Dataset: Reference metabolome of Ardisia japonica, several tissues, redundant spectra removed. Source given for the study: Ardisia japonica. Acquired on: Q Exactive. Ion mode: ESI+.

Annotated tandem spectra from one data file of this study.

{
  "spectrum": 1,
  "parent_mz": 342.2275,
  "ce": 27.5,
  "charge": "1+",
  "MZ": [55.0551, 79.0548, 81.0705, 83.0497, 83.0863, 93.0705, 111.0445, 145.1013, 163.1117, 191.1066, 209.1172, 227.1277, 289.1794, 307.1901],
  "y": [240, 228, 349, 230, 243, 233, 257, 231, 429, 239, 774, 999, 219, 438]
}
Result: C18H32NO5+; most likely C18H28O5 as [M+NH4]+. No structure assigned. Confidence 0.99.
Peak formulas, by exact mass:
307.1901 C18H27O4+ (H2O + NH3 lost)
289.1794 C18H25O3+ (2 H2O + NH3 lost)
227.1277 C12H19O4+
209.1172 C12H17O3+
163.1117 C11H15O+
145.1013 C11H13+
111.0445 C6H7O2+
93.0705 C7H9+
83.0863 C6H11+
83.0497 C5H7O+
81.0705 C6H9+
79.0548 C6H7+
55.0551 C4H7+

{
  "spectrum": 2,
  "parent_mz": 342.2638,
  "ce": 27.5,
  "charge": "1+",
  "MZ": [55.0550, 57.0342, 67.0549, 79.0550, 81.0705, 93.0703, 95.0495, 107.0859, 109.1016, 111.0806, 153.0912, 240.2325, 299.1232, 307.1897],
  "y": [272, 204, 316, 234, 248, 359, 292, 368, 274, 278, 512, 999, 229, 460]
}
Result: The ion is C19H36NO4+. Confidence 0.97.
Peak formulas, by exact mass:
240.2325 C15H30NO+
153.0912 C9H13O2+
111.0806 C7H11O+
109.1016 C8H13+
107.0859 C8H11+
95.0495 C6H7O+
93.0703 C7H9+
81.0705 C6H9+
79.0550 C6H7+
67.0549 C5H7+
57.0342 C3H5O+
55.0550 C4H7+

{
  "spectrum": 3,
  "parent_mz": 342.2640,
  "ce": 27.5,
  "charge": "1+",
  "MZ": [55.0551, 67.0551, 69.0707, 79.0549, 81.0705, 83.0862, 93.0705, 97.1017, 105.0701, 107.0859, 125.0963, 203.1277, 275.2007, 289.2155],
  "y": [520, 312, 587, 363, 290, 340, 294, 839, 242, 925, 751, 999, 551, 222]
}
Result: C19H36NO4+; most likely C19H32O4 as [M+NH4]+. No structure assigned. Confidence 0.95.
Peak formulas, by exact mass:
289.2155 C19H29O2+ (2 H2O + NH3 lost)
275.2007 C18H27O2+ (CH9NO2 lost)
203.1277 C10H19O4+
125.0963 C8H13O+
107.0859 C8H11+
105.0701 C8H9+
97.1017 C7H13+
93.0705 C7H9+
83.0862 C6H11+
81.0705 C6H9+
79.0549 C6H7+
69.0707 C5H9+
67.0551 C5H7+
55.0551 C4H7+

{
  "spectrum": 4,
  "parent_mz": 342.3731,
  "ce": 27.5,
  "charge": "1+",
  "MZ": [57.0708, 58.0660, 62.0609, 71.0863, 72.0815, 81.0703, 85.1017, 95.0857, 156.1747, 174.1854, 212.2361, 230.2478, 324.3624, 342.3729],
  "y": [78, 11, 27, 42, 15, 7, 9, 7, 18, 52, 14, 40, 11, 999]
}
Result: C22H48NO+; most likely C22H47NO as [M+H]+. No structure assigned. Likely class: Organonitrogen compounds. Confidence 0.98.
Possible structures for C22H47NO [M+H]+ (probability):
CCCCCCCCCCCCN(CCO)CCCCCCCC (in silico): 0.11
none of these: 0.89
Peak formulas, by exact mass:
342.3729 C22H48NO+ (precursor)
324.3624 C22H46N+ (H2O lost)
230.2478 C14H32NO+
174.1854 C10H24NO+
156.1747 C10H22N+
95.0857 C7H11+
85.1017 C6H13+
81.0703 C6H9+
72.0815 C4H10N+
71.0863 C5H11+
62.0609 C2H8NO+
58.0660 C3H8N+
57.0708 C4H9+

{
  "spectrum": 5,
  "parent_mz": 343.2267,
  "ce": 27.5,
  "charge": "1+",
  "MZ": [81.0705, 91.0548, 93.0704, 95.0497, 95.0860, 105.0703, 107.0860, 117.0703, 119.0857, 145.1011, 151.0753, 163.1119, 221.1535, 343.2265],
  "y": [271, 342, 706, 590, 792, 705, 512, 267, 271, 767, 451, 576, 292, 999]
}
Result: The ion is C22H31O3+. Confidence 1.00.
Peak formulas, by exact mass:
343.2265 C22H31O3+ (precursor)
221.1535 C14H21O2+
163.1119 C11H15O+
151.0753 C9H11O2+
145.1011 C11H13+
119.0857 C9H11+
117.0703 C9H9+
107.0860 C8H11+
105.0703 C8H9+
95.0860 C7H11+
95.0497 C6H7O+
93.0704 C7H9+
91.0548 C7H7+
81.0705 C6H9+

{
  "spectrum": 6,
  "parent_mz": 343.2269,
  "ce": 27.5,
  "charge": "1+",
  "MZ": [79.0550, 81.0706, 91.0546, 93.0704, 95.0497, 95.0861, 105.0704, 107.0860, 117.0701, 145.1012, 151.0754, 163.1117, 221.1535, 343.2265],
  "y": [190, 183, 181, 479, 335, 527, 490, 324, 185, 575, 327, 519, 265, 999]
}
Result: The ion is C22H31O3+. Confidence 1.00.
Peak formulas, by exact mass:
343.2265 C22H31O3+ (precursor)
221.1535 C14H21O2+
163.1117 C11H15O+
151.0754 C9H11O2+
145.1012 C11H13+
117.0701 C9H9+
107.0860 C8H11+
105.0704 C8H9+
95.0861 C7H11+
95.0497 C6H7O+
93.0704 C7H9+
91.0546 C7H7+
81.0706 C6H9+
79.0550 C6H7+

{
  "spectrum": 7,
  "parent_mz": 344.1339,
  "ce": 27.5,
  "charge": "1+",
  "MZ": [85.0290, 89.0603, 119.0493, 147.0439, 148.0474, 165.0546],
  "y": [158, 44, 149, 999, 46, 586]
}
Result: C15H22NO8+; most likely C15H18O8 as [M+NH4]+. No structure assigned. Likely class: Organooxygen compounds. Confidence 0.99.
Possible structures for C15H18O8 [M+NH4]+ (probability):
O=C(O)C=Cc1ccc(OC2OC(CO)C(O)C(O)C2O)cc1: 0.30
Coumaroyl Hexoside, O=C(C=Cc1ccc(O)cc1)OC1OC(CO)C(O)C(O)C1O: 0.08
O=C(O)C=Cc1ccccc1OC1OC(CO)C(O)C(O)C1O: 0.05
none of these: 0.57
Peak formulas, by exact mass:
165.0546 C9H9O3+
147.0439 C9H7O2+
119.0493 C8H7O+
89.0603 C4H9O2+
85.0290 C4H5O2+

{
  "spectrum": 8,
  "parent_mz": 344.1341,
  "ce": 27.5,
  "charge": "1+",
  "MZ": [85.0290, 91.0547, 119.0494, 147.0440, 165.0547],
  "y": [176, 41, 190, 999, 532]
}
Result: C15H22NO8+; most likely C15H18O8 as [M+NH4]+. No structure assigned. Likely class: Organooxygen compounds. Confidence 0.99.
Possible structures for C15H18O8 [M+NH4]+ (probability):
O=C(O)C=Cc1ccc(OC2OC(CO)C(O)C(O)C2O)cc1: 0.30
Coumaroyl Hexoside, O=C(C=Cc1ccc(O)cc1)OC1OC(CO)C(O)C(O)C1O: 0.08
O=C(O)C=Cc1ccccc1OC1OC(CO)C(O)C(O)C1O: 0.05
none of these: 0.57
Peak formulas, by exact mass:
165.0547 C9H9O3+
147.0440 C9H7O2+
119.0494 C8H7O+
91.0547 C7H7+
85.0290 C4H5O2+

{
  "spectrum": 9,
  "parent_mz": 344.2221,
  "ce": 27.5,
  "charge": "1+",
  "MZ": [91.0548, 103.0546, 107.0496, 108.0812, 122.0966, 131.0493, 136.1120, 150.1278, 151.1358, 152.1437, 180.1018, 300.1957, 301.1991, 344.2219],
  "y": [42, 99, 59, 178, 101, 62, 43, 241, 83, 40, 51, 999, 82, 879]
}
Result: The ion is C21H30NO3+. Confidence 0.97.
Peak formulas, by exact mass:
344.2219 C21H30NO3+ (precursor)
300.1957 C19H26NO2+ (C2H4O lost)
180.1018 C10H14NO2+
152.1437 C10H18N+
150.1278 C10H16N+
136.1120 C9H14N+
131.0493 C9H7O+
122.0966 C8H12N+
108.0812 C7H10N+
107.0496 C7H7O+
103.0546 C8H7+
91.0548 C7H7+

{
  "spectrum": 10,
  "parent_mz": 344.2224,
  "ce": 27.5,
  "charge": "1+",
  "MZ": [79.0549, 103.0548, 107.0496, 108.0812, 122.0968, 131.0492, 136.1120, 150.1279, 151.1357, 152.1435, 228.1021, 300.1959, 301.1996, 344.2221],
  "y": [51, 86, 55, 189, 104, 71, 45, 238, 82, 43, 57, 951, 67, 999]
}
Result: The ion is C21H30NO3+. Confidence 0.97.
Peak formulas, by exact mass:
344.2221 C21H30NO3+ (precursor)
300.1959 C19H26NO2+ (C2H4O lost)
228.1021 C14H14NO2+
152.1435 C10H18N+
150.1279 C10H16N+
136.1120 C9H14N+
131.0492 C9H7O+
122.0968 C8H12N+
108.0812 C7H10N+
107.0496 C7H7O+
103.0548 C8H7+
79.0549 C6H7+

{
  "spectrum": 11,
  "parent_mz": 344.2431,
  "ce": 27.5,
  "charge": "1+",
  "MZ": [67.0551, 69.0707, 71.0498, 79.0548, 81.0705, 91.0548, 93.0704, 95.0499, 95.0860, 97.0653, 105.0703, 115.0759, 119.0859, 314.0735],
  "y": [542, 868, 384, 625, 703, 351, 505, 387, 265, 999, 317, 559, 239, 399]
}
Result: C18H34NO5+; most likely C18H30O5 as [M+NH4]+. No structure assigned. Confidence 0.97.
Peak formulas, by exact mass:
119.0859 C9H11+
115.0759 C6H11O2+
105.0703 C8H9+
97.0653 C6H9O+
95.0860 C7H11+
95.0499 C6H7O+
93.0704 C7H9+
91.0548 C7H7+
81.0705 C6H9+
79.0548 C6H7+
71.0498 C4H7O+
69.0707 C5H9+
67.0551 C5H7+

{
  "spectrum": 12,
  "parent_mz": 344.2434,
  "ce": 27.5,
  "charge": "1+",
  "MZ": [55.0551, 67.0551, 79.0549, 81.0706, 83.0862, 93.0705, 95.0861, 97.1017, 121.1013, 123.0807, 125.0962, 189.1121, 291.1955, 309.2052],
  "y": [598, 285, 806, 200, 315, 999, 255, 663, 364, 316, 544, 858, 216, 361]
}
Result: C18H34NO5+; most likely C18H30O5 as [M+NH4]+. No structure assigned. Confidence 0.92.
Peak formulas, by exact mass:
309.2052 C18H29O4+ (H2O + NH3 lost)
291.1955 C18H27O3+ (2 H2O + NH3 lost)
189.1121 C9H17O4+
125.0962 C8H13O+
123.0807 C8H11O+
121.1013 C9H13+
97.1017 C7H13+
95.0861 C7H11+
93.0705 C7H9+
83.0862 C6H11+
81.0706 C6H9+
79.0549 C6H7+
67.0551 C5H7+
55.0551 C4H7+

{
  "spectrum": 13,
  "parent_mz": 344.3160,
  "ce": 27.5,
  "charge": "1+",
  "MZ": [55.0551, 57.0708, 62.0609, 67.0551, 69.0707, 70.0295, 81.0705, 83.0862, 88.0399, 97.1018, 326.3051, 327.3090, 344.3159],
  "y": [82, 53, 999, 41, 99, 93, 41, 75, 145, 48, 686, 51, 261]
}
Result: C20H42NO3+; most likely C20H41NO3 as [M+H]+. No structure assigned. Likely class: Organonitrogen compounds. Confidence 0.94.
Possible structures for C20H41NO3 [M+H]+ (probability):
12-hydroxy-N-(2-hydroxyethyl)octadecanamide, CCCCCCC(O)CCCCCCCCCCC(=O)NCCO: 0.53
10-hydroxy-N-(2-hydroxyethyl)octadecanamide, CCCCCCCCC(O)CCCCCCCCC(=O)NCCO: 0.07
7-hydroxy-N-(2-hydroxyethyl)octadecanamide, CCCCCCCCCCCC(O)CCCCCC(=O)NCCO: 0.04
none of these: 0.36
Peak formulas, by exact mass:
344.3159 C20H42NO3+ (precursor)
326.3051 C20H40NO2+ (H2O lost)
97.1018 C7H13+
88.0399 C3H6NO2+
83.0862 C6H11+
81.0705 C6H9+
70.0295 C3H4NO+
69.0707 C5H9+
67.0551 C5H7+
62.0609 C2H8NO+
57.0708 C4H9+
55.0551 C4H7+

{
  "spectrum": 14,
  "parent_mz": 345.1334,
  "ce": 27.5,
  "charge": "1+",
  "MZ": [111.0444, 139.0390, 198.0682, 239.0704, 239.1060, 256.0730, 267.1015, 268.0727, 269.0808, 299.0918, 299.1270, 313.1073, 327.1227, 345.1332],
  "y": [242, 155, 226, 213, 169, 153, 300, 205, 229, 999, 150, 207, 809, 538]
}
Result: C19H21O6+; most likely C19H20O6 as [M+H]+. No structure assigned. Confidence 0.98.
Peak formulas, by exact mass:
345.1332 C19H21O6+ (precursor)
327.1227 C19H19O5+ (H2O lost)
313.1073 C18H17O5+ (CH4O lost)
299.1270 C18H19O4+ (CH2O2 lost)
299.0918 C17H15O5+ (C2H6O lost)
269.0808 C16H13O4+ (C3H8O2 lost)
268.0727 C16H12O4+•
267.1015 C17H15O3+ (C2H6O3 lost)
256.0730 C15H12O4+•
239.1060 C16H15O2+
239.0704 C15H11O3+
198.0682 C13H10O2+•
139.0390 C7H7O3+
111.0444 C6H7O2+

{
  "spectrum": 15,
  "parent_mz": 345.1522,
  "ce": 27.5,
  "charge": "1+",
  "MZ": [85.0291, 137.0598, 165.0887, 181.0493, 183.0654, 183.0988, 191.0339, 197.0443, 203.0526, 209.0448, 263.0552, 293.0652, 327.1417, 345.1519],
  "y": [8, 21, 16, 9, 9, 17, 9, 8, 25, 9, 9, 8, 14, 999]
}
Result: The ion is C14H26NaO8+. Confidence 0.90.
Peak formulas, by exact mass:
345.1519 C14H26NaO8+ (precursor)
327.1417 C14H24NaO7+ (H2O lost)
203.0526 C6H12NaO6+
183.0988 C8H16NaO3+
183.0654 C9H11O4+
181.0493 C9H9O4+
165.0887 C8H14NaO2+
137.0598 C8H9O2+
85.0291 C4H5O2+

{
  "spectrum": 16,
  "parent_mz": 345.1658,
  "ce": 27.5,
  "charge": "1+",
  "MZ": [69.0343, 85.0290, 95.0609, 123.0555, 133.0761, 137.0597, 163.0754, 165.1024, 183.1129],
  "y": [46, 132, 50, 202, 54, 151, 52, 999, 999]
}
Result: C15H25N2O7+; most likely C15H24N2O7 as [M+H]+. No structure assigned. Likely class: Diazines. Confidence 0.99.
Peak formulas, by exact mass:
183.1129 C9H15N2O2+
165.1024 C9H13N2O+
163.0754 C10H11O2+
137.0597 C8H9O2+
133.0761 C8H9N2+
123.0555 C6H7N2O+
95.0609 C5H7N2+
85.0290 C4H5O2+
69.0343 C4H5O+

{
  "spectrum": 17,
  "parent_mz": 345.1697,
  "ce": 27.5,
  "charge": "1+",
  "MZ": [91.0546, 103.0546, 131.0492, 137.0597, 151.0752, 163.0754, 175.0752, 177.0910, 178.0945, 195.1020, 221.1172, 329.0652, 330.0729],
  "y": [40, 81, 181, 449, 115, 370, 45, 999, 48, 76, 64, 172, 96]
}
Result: C20H25O5+; most likely C20H24O5 as [M+H]+. No structure assigned. Confidence 0.91.
Peak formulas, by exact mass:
221.1172 C13H17O3+
195.1020 C11H15O3+
177.0910 C11H13O2+
175.0752 C11H11O2+
163.0754 C10H11O2+
151.0752 C9H11O2+
137.0597 C8H9O2+
131.0492 C9H7O+
103.0546 C8H7+
91.0546 C7H7+

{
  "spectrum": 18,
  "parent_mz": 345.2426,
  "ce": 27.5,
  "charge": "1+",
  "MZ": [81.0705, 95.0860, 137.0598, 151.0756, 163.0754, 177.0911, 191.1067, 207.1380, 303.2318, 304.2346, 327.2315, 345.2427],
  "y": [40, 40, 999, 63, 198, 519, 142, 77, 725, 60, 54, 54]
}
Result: The ion is C22H33O3+. Confidence 1.00.
Peak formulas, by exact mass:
345.2427 C22H33O3+ (precursor)
327.2315 C22H31O2+ (H2O lost)
303.2318 C20H31O2+ (C2H2O lost)
207.1380 C13H19O2+
191.1067 C12H15O2+
177.0911 C11H13O2+
163.0754 C10H11O2+
151.0756 C9H11O2+
137.0598 C8H9O2+
95.0860 C7H11+
81.0705 C6H9+

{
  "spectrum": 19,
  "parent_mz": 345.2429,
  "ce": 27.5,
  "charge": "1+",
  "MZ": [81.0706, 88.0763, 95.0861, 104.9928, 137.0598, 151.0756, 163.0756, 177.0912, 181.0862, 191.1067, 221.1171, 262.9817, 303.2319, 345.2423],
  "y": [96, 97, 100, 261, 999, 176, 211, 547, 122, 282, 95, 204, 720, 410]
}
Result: Precursor ion composition C22H33O3+; no structure assigned.
Peak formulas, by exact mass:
345.2423 C22H33O3+ (precursor)
303.2319 C20H31O2+ (C2H2O lost)
221.1171 C13H17O3+
191.1067 C12H15O2+
181.0862 C10H13O3+
177.0912 C11H13O2+
163.0756 C10H11O2+
151.0756 C9H11O2+
137.0598 C8H9O2+
95.0861 C7H11+
81.0706 C6H9+

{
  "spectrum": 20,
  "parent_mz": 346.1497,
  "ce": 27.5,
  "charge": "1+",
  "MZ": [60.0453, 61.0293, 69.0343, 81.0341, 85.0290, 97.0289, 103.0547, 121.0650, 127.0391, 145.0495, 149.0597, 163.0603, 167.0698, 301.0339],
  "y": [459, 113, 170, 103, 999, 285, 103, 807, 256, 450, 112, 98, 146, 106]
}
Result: The ion is C15H24NO8+. Confidence 1.00.
Peak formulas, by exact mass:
167.0698 C9H11O3+
163.0603 C6H11O5+
149.0597 C9H9O2+
145.0495 C6H9O4+
127.0391 C6H7O3+
121.0650 C8H9O+
103.0547 C8H7+
97.0289 C5H5O2+
85.0290 C4H5O2+
81.0341 C5H5O+
69.0343 C4H5O+
61.0293 C2H5O2+

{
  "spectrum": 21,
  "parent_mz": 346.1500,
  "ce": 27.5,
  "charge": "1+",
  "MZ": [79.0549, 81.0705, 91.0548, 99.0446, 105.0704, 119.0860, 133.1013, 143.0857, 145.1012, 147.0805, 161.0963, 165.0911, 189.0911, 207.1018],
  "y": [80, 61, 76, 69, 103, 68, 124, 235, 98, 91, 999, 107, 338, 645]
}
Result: C15H24NO8+; most likely C15H20O8 as [M+NH4]+. No structure assigned. Confidence 0.92.
Peak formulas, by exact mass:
207.1018 C12H15O3+
189.0911 C12H13O2+
165.0911 C10H13O2+
161.0963 C11H13O+
147.0805 C10H11O+
145.1012 C11H13+
143.0857 C11H11+
133.1013 C10H13+
119.0860 C9H11+
105.0704 C8H9+
99.0446 C5H7O2+
91.0548 C7H7+
81.0705 C6H9+
79.0549 C6H7+

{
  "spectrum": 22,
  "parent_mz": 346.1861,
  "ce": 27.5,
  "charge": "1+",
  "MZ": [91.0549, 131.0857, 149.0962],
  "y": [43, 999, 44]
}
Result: C16H28NO7+; most likely C16H24O7 as [M+NH4]+. No structure assigned. Confidence 0.98.
Possible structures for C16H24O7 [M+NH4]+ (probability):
CC(C)(O)c1ccc(COC2OC(CO)C(O)C(O)C2O)cc1: 0.06
CC(O)CC(OC1OC(CO)C(O)C(O)C1O)c1ccccc1 (in silico): 0.05
CC(CC(O)c1ccccc1)OC1OC(CO)C(O)C(O)C1O (in silico): 0.03
none of these: 0.86
Peak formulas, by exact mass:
149.0962 C10H13O+
131.0857 C10H11+
91.0549 C7H7+

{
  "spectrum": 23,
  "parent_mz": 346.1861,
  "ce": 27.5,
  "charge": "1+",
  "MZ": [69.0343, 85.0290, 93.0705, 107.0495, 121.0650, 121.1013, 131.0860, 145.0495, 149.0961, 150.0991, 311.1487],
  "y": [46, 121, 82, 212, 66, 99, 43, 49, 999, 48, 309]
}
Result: C16H28NO7+; most likely C16H24O7 as [M+NH4]+. No structure assigned. Likely class: Prenol lipids. Confidence 0.98.
Possible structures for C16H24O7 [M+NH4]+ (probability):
3-Hydroxy-4-isopropylbenzyl alcohol 3-glucoside, CC(C)c1ccc(CO)cc1OC1OC(CO)C(O)C(O)C1O: 0.22
none of these: 0.78
Peak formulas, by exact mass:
311.1487 C16H23O6+ (H2O + NH3 lost)
149.0961 C10H13O+
145.0495 C6H9O4+
131.0860 C10H11+
121.1013 C9H13+
121.0650 C8H9O+
107.0495 C7H7O+
93.0705 C7H9+
85.0290 C4H5O2+
69.0343 C4H5O+

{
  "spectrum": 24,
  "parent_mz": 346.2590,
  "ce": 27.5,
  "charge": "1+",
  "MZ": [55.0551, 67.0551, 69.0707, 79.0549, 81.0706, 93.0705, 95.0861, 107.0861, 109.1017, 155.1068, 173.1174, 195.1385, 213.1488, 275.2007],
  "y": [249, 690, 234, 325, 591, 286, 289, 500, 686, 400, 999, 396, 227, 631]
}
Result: C18H36NO5+; most likely C18H32O5 as [M+NH4]+. No structure assigned. Likely class: Fatty Acyls. Confidence 0.96.
Peak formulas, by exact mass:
275.2007 C18H27O2+ (H9NO3 lost)
213.1488 C12H21O3+
173.1174 C9H17O3+
155.1068 C9H15O2+
109.1017 C8H13+
107.0861 C8H11+
95.0861 C7H11+
93.0705 C7H9+
81.0706 C6H9+
79.0549 C6H7+
69.0707 C5H9+
67.0551 C5H7+
55.0551 C4H7+

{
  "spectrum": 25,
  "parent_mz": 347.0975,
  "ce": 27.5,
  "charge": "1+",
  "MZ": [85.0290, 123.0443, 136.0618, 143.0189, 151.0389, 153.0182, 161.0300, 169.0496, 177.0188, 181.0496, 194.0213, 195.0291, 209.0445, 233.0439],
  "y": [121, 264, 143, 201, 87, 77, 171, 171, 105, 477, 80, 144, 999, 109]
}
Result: Tentative composition C14H19O10+. Confidence 0.84.
Possible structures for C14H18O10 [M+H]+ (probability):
COc1c(C(=O)O)cc(O)c(O)c1C1OC(CO)C(O)C(O)C1O: 0.09
COC(=O)c1cc(O)c(O)c(O)c1C1OC(CO)C(O)C(O)C1O: 0.04
COC(=O)c1c(O)cc(O)c(C2OC(CO)C(O)C(O)C2O)c1O: 0.04
none of these: 0.83
Peak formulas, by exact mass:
233.0439 C12H9O5+
209.0445 C10H9O5+
195.0291 C9H7O5+
181.0496 C9H9O4+
177.0188 C9H5O4+
169.0496 C8H9O4+
153.0182 C7H5O4+
151.0389 C8H7O3+
143.0189 C2H7O7+
123.0443 C7H7O2+
85.0290 C4H5O2+

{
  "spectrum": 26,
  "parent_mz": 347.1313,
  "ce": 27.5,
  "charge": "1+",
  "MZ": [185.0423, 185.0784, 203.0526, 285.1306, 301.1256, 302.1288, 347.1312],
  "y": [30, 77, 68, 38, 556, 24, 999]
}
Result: C13H24NaO9+; most likely C13H24O9 as [M+Na]+. No structure assigned. Confidence 0.98.
Possible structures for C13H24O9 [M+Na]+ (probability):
O=C(O)C(O)CCCCCOC1OC(CO)C(O)C(O)C1O (in silico): 0.11
none of these: 0.89
Peak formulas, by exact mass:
347.1312 C13H24NaO9+ (precursor)
301.1256 C12H22NaO7+ (CH2O2 lost)
285.1306 C12H22NaO6+ (CH2O3 lost)
203.0526 C6H12NaO6+
185.0784 C7H14NaO4+
185.0423 C6H10NaO5+

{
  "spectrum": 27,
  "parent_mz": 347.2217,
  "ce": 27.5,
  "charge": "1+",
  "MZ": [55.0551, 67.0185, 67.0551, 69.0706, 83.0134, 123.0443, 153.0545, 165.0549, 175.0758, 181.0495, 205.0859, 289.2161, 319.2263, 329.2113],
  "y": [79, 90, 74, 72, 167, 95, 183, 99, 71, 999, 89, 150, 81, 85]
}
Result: The ion is C21H31O4+. Confidence 0.99.
Peak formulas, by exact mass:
329.2113 C21H29O3+ (H2O lost)
319.2263 C20H31O3+ (CO lost)
289.2161 C19H29O2+ (C2H2O2 lost)
205.0859 C12H13O3+
181.0495 C9H9O4+
175.0758 C11H11O2+
165.0549 C9H9O3+
153.0545 C8H9O3+
123.0443 C7H7O2+
83.0134 C4H3O2+
69.0706 C5H9+
67.0551 C5H7+
67.0185 C4H3O+
55.0551 C4H7+

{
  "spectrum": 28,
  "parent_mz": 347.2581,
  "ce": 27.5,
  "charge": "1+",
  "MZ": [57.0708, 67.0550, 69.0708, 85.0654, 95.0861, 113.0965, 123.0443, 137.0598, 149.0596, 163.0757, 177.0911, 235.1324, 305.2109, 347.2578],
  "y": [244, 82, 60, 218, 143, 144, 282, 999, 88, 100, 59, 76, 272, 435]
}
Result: The ion is C22H35O3+. Confidence 0.99.
Peak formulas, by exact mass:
347.2578 C22H35O3+ (precursor)
305.2109 C19H29O3+ (C3H6 lost)
235.1324 C14H19O3+
177.0911 C11H13O2+
163.0757 C10H11O2+
149.0596 C9H9O2+
137.0598 C8H9O2+
123.0443 C7H7O2+
113.0965 C7H13O+
95.0861 C7H11+
85.0654 C5H9O+
69.0708 C5H9+
67.0550 C5H7+
57.0708 C4H9+

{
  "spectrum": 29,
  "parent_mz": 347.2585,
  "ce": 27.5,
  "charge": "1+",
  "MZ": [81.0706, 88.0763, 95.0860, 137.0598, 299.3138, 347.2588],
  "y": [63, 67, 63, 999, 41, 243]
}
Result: The ion is C22H35O3+. Confidence 0.99.
Peak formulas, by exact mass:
347.2588 C22H35O3+ (precursor)
137.0598 C8H9O2+
95.0860 C7H11+
81.0706 C6H9+

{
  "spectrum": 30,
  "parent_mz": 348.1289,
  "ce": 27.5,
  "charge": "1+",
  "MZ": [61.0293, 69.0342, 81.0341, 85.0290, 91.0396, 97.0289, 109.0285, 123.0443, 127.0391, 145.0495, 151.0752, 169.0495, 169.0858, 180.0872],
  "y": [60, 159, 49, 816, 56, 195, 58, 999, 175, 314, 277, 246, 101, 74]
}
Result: C14H22NO9+; most likely C14H18O9 as [M+NH4]+. No structure assigned. Likely class: Organooxygen compounds. Confidence 0.97.
Possible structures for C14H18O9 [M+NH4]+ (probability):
O=C(O)Cc1ccc(O)c(OC2OC(CO)C(O)C(O)C2O)c1: 0.17
O=C(O)Cc1ccc(O)cc1OC1OC(CO)C(O)C(O)C1O: 0.15
Phenylacetic acid + 2O, O-Hex, O=C(O)Cc1cc(O)ccc1OC1OC(CO)C(O)C(O)C1O: 0.05
O=C(O)Cc1ccc(OC2OC(CO)C(O)C(O)C2O)c(O)c1 (in silico): 0.05
none of these: 0.58
Peak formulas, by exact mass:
180.0872 C6H14NO5+
169.0858 C9H13O3+
169.0495 C8H9O4+
151.0752 C9H11O2+
145.0495 C6H9O4+
127.0391 C6H7O3+
123.0443 C7H7O2+
109.0285 C6H5O2+
97.0289 C5H5O2+
91.0396 C3H7O3+
85.0290 C4H5O2+
81.0341 C5H5O+
69.0342 C4H5O+
61.0293 C2H5O2+

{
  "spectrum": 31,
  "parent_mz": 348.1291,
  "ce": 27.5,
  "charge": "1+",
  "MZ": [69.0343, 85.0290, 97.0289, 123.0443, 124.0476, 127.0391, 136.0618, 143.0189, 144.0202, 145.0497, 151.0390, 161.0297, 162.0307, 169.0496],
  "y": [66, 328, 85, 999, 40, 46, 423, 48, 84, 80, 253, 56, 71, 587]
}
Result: C14H22NO9+; most likely C14H18O9 as [M+NH4]+. No structure assigned. Confidence 0.97.
Possible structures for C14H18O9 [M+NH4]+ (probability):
O=C(O)Cc1ccc(O)cc1OC1OC(CO)C(O)C(O)C1O: 0.44
Phenylacetic acid + 2O, O-Hex, O=C(O)Cc1cc(O)ccc1OC1OC(CO)C(O)C(O)C1O: 0.17
O=C(O)Cc1ccc(O)c(OC2OC(CO)C(O)C(O)C2O)c1: 0.05
none of these: 0.34
Peak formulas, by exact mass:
169.0496 C8H9O4+
151.0390 C8H7O3+
145.0497 C6H9O4+
143.0189 C2H7O7+
127.0391 C6H7O3+
123.0443 C7H7O2+
97.0289 C5H5O2+
85.0290 C4H5O2+
69.0343 C4H5O+

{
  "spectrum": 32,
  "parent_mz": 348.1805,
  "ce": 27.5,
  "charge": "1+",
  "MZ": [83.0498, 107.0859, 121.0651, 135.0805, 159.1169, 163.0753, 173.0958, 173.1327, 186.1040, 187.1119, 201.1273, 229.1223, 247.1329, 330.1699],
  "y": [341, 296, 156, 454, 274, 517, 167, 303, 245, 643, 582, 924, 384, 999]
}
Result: C19H26NO5+; most likely C19H25NO5 as [M+H]+. No structure assigned. Confidence 0.91.
Possible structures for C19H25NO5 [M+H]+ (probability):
CC(C=CC1(O)C(C)=CC(=O)CC1(C)C)=CC(=O)NC1CCOC1=O (in silico): 0.04
CC(C=CC1(OC(=O)C2(N)CC2)C(C)=CC(=O)CC1(C)C)=CC(=O)O: 0.03
CC=C(NC(=O)C=C(C)C=CC1(O)C(C)=CC(=O)CC1(C)C)C(=O)O (in silico): 0.03
none of these: 0.90
Peak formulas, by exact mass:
330.1699 C19H24NO4+ (H2O lost)
247.1329 C15H19O3+
229.1223 C15H17O2+
201.1273 C14H17O+
187.1119 C13H15O+
186.1040 C13H14O+•
173.1327 C13H17+
173.0958 C12H13O+
163.0753 C10H11O2+
159.1169 C12H15+
135.0805 C9H11O+
121.0651 C8H9O+
107.0859 C8H11+
83.0498 C5H7O+

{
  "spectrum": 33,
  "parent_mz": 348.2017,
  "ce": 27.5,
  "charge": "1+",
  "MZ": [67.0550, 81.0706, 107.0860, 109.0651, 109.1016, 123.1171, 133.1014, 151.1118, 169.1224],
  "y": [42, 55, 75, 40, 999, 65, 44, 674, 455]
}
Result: C16H30NO7+; most likely C16H26O7 as [M+NH4]+. No structure assigned. Confidence 0.96.
Peak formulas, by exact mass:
169.1224 C10H17O2+
151.1118 C10H15O+
133.1014 C10H13+
123.1171 C9H15+
109.1016 C8H13+
109.0651 C7H9O+
107.0860 C8H11+
81.0706 C6H9+
67.0550 C5H7+
